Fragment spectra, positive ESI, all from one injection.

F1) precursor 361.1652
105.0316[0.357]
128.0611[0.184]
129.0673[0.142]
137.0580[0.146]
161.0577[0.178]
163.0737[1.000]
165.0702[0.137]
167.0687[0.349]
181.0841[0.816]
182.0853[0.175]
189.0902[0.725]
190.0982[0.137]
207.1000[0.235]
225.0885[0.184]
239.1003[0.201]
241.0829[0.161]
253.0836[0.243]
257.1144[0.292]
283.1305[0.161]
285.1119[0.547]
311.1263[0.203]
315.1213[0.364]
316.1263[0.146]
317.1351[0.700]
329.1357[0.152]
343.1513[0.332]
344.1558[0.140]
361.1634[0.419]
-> The ion is C20H25O6+. Observed at 2.8 min.
Peak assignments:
  361.1634 C20H25O6+ precursor
  343.1513 C20H23O5+ (loss of H2O)
  329.1357 C19H21O5+ (loss of CH4O)
  317.1351 C18H21O5+ (loss of C2H4O)
  315.1213 C18H19O5+ (loss of C2H6O)
  311.1263 C19H19O4+ (loss of CH6O2)
  285.1119 C17H17O4+ (loss of C3H8O2)
  283.1305 C18H19O3+ (loss of C2H6O3)
  257.1144 C16H17O3+
  241.0829 C15H13O3+
  225.0885 C15H13O2+
  207.1000 C12H15O3+
  189.0902 C12H13O2+
  181.0841 C10H13O3+
  167.0687 C9H11O3+
  165.0702 C13H9+
  163.0737 C10H11O2+
  161.0577 C10H9O2+
  137.0580 C8H9O2+
  129.0673 C10H9+
  105.0316 C7H5O+

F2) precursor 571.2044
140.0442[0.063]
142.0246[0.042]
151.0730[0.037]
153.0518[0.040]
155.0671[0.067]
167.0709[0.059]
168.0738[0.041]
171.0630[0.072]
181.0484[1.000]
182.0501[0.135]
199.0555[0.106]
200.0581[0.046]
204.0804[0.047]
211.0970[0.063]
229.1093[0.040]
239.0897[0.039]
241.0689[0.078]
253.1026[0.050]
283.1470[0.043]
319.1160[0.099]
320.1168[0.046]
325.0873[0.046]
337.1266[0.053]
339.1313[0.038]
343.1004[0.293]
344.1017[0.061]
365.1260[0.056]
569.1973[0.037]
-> C26H35O14+; most likely C26H34O14 as [M+H]+. No structure assigned. Observed at 2.6 min.
Peak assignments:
  365.1260 C11H25O13+
  343.1004 C15H19O9+
  337.1266 C17H21O7+
  325.0873 C15H17O8+
  319.1160 C17H19O6+
  283.1470 C22H19+
  253.1026 C13H17O5+
  241.0689 C11H13O6+
  211.0970 C11H15O4+
  181.0484 C9H9O4+
  171.0630 C8H11O4+
  155.0671 C8H11O3+
  153.0518 C8H9O3+

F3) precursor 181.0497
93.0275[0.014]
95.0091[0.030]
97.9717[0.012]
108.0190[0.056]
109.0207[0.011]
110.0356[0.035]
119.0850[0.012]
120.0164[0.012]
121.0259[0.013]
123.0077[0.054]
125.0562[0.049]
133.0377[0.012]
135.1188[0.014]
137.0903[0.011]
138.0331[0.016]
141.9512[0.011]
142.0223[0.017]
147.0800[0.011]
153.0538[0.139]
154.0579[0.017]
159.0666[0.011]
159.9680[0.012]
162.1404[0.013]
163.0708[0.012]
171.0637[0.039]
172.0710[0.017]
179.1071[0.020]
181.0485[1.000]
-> The ion is C9H9O4+. Observed at 2.8 min.
Peak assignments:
  181.0485 C9H9O4+ precursor
  153.0538 C8H9O3+ (loss of CO)
  121.0259 C7H5O2+ (loss of C2H4O2)

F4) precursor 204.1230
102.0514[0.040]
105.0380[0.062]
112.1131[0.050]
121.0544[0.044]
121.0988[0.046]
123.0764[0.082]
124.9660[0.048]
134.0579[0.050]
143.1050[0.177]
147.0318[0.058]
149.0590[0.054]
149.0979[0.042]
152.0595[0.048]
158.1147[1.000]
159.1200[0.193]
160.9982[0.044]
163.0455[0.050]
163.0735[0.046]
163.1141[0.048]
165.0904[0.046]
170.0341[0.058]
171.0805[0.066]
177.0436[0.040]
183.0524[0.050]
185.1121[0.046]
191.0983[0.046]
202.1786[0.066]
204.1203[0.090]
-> The ion is C9H18NO4+. Class: Carboxylic acids and derivatives. Observed at 2.6 min.
Peak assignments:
  204.1203 C9H18NO4+ precursor
  158.1147 C8H16NO2+ (loss of CH2O2)
  143.1050 C8H15O2+ (loss of CH3NO2)
  134.0579 C8H8NO+ (loss of CH10O3)
  112.1131 C7H14N+ (loss of C2H4O4)

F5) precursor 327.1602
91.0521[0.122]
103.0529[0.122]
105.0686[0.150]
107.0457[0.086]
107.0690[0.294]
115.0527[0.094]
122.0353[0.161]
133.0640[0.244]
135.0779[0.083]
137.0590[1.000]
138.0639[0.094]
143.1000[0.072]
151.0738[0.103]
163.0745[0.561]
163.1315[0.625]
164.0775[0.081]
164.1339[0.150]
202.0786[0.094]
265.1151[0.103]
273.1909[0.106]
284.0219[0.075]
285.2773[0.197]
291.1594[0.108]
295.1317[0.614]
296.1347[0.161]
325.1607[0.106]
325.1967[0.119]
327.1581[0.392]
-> The ion is C20H23O4+. Observed at 2.9 min.
Candidates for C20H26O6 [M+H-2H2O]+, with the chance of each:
  22% Secoisolariciresinol, COc1cc(CC(CO)C(CO)Cc2ccc(O)c(OC)c2)ccc1O
  78% none of these
Peak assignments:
  327.1581 C20H23O4+ precursor
  295.1317 C19H19O3+ (loss of CH4O)
  163.0745 C10H11O2+
  151.0738 C9H11O2+
  137.0590 C8H9O2+
  135.0779 C9H11O+
  133.0640 C9H9O+
  115.0527 C9H7+
  107.0690 C4H11O3+
  105.0686 C8H9+
  103.0529 C8H7+
  91.0521 C7H7+

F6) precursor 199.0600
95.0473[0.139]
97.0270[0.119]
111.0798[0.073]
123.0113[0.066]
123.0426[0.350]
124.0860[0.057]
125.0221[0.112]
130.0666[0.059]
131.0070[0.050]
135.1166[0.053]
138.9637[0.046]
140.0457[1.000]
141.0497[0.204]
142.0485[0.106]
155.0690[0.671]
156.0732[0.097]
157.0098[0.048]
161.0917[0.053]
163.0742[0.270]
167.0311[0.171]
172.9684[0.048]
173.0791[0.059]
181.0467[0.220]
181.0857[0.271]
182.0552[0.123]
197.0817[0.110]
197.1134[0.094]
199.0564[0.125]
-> C9H11O5+; most likely C9H10O5 as [M+H]+. No structure assigned. Observed at 2.3 min.
Peak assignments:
  199.0564 C9H11O5+ precursor
  181.0467 C9H9O4+ (loss of H2O)
  167.0311 C8H7O4+ (loss of CH4O)
  155.0690 C8H11O3+ (loss of CO2)
  125.0221 C6H5O3+ (loss of C3H6O2)
  123.0426 C7H7O2+ (loss of C2H4O3)
  111.0798 C7H11O+ (loss of C2O4)
  97.0270 C5H5O2+
  95.0473 C6H7O+

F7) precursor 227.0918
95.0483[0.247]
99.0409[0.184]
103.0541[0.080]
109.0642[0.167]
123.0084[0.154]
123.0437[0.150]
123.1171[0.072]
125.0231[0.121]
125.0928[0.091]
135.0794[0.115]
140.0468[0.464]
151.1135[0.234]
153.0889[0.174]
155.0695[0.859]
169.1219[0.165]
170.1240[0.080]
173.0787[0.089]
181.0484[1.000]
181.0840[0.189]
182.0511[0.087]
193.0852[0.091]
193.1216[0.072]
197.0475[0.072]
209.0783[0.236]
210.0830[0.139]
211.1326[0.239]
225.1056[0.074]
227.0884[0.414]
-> The ion is C11H15O5+. Observed at 2.3 min.
Candidates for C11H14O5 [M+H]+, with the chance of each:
  37% COc1cc(C(=O)CCO)cc(OC)c1O
  5% ethyl 4-hydroxy-3,5-dimethoxybenzoate, CCOC(=O)c1cc(OC)c(O)c(OC)c1
  3% 3,5-dimethoxy-4-ethoxybenzoic acid, CCOc1c(OC)cc(C(=O)O)cc1OC
  55% none of these
Peak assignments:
  227.0884 C11H15O5+ precursor
  209.0783 C11H13O4+ (loss of H2O)
  181.0840 C10H13O3+ (loss of CH2O2)
  181.0484 C9H9O4+ (loss of C2H6O)
  173.0787 C8H13O4+ (loss of C3H2O)
  155.0695 C8H11O3+ (loss of C3H4O2)
  153.0889 C9H13O2+ (loss of C2H2O3)
  135.0794 C9H11O+ (loss of C2H4O4)
  125.0231 C6H5O3+
  123.0437 C7H7O2+
  109.0642 C7H9O+
  103.0541 C8H7+
  95.0483 C6H7O+

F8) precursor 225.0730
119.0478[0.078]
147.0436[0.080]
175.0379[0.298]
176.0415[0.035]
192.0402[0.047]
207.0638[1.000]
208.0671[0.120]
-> Sinapic acid, COc1cc(C=CC(=O)O)cc(OC)c1O; C11H12O5, [M+H]+. No standard was run. Class: Cinnamic acids and derivatives. Observed at 2.8 min.
Candidates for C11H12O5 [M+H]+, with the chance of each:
  92% Sinapic acid, COc1cc(C=CC(=O)O)cc(OC)c1O
  8% none of these
Peak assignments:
  207.0638 C11H11O4+ (loss of H2O)
  175.0379 C10H7O3+ (loss of CH6O2)
  147.0436 C9H7O2+ coumaroyl acylium
  119.0478 C8H7O+

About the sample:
Organism or sample type: Homo sapiens
Mass spectrometer: maXis
Material: skin swab
Title: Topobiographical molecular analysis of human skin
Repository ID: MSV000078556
